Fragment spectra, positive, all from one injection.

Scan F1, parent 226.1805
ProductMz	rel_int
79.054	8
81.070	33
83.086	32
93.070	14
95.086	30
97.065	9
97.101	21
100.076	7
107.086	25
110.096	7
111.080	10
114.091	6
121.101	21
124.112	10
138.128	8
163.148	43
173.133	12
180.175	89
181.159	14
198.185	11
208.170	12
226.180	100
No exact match. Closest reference: Brassylic acid, O=C(O)CCCCCCCCCCCC(=O)O ([M+H-H2O]+ 227.1642), shifted by -0.9840 (+HN -O). Ion formula C13H24NO2+. Likely change: O replaced by NH (such as acid to amide). Treat the relationship as a lead only. RT = 7.4 min.
Assigned peaks: 226.180 C13H24NO2+ precursor; 208.170 C13H22NO+ (loss of H2O); 181.159 C12H21O+ (loss of CH3NO); 180.175 C12H22N+ (loss of CH2O2); 173.133 C13H17+ (loss of 2 H2O + NH3); 163.148 C12H19+ (loss of CH5NO2); 138.128 C9H16N+ (loss of C4H8O2); 124.112 C8H14N+ (loss of C5H10O2); 114.091 C6H12NO+ (loss of C7H12O); 111.080 C7H11O+ (loss of C6H13NO); 110.096 C7H12N+ (loss of C6H12O2); 107.086 C8H11+ (loss of C5H13NO2); 100.076 C5H10NO+ (loss of C8H14O); 97.101 C7H13+ (loss of C6H11NO2); 97.065 C6H9O+ (loss of C7H15NO); 95.086 C7H11+ (loss of C6H13NO2); 93.070 C7H9+ (loss of C6H15NO2); 83.086 C6H11+ (loss of C7H13NO2); 81.070 C6H9+ (loss of C7H15NO2); 79.054 C6H7+ (loss of C7H17NO2)

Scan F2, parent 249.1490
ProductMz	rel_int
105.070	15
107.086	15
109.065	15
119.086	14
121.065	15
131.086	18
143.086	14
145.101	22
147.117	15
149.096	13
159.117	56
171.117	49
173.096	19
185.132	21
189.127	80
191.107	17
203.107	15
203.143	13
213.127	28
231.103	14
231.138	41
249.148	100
Composition C15H21O3+; not identified further. Estimated probability 1.00. RT = 7.4 min.
Assigned peaks: 249.148 C15H21O3+ precursor; 231.138 C15H19O2+ (loss of H2O); 213.127 C15H17O+ (loss of 2 H2O); 203.143 C14H19O+ (loss of CH2O2); 203.107 C13H15O2+ (loss of C2H6O); 191.107 C12H15O2+ (loss of C3H6O); 189.127 C13H17O+ (loss of C2H4O2); 185.132 C14H17+ (loss of CH2O2 + H2O); 173.096 C12H13O+ (loss of C3H8O2); 171.117 C13H15+ (loss of C2H6O3); 159.117 C12H15+ (loss of C3H6O3); 147.117 C11H15+ (loss of C4H6O3); 145.101 C11H13+ (loss of C4H8O3); 143.086 C11H11+ (loss of C4H10O3); 131.086 C10H11+ (loss of C5H10O3); 121.065 C8H9O+ (loss of C7H12O2); 119.086 C9H11+ (loss of C6H10O3); 109.065 C7H9O+ (loss of C8H12O2); 107.086 C8H11+ (loss of C7H10O3); 105.070 C8H9+ (loss of C7H12O3)

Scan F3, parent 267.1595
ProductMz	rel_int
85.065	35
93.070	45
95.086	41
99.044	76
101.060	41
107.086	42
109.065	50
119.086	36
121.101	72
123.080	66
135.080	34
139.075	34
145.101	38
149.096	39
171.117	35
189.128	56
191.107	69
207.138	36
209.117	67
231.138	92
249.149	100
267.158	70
Composition C15H23O4+; not identified further. Estimated probability 1.00. RT = 7.5 min.
Assigned peaks: 267.158 C15H23O4+ precursor; 249.149 C15H21O3+ (loss of H2O); 231.138 C15H19O2+ (loss of 2 H2O); 209.117 C12H17O3+ (loss of C3H6O); 207.138 C13H19O2+ (loss of C2H4O2); 191.107 C12H15O2+ (loss of C3H8O2); 189.128 C13H17O+ (loss of C2H6O3); 171.117 C13H15+ (loss of C2H8O4); 145.101 C11H13+ (loss of C4H10O4); 139.075 C8H11O2+ (loss of C7H12O2); 119.086 C9H11+ (loss of C6H12O4); 109.065 C7H9O+ (loss of C8H14O3); 107.086 C8H11+ (loss of C7H12O4); 101.060 C5H9O2+ (loss of C10H14O2); 99.044 C5H7O2+ (loss of C10H16O2); 95.086 C7H11+ (loss of C8H12O4); 93.070 C7H9+ (loss of C8H14O4); 85.065 C5H9O+ (loss of C10H14O3)

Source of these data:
Source given for the study: environmental samples
Acquired on: Q Exactive
Preparation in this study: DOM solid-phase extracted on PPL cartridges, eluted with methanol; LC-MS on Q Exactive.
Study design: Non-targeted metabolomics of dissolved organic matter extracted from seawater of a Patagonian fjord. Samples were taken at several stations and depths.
Run details: material: seawater dissolved organic matter (PPL extract); extract: PPL solid-phase extraction, methanol; setting: water depth 2 m
Dataset: DOM - Patagonia Fjord
Accession: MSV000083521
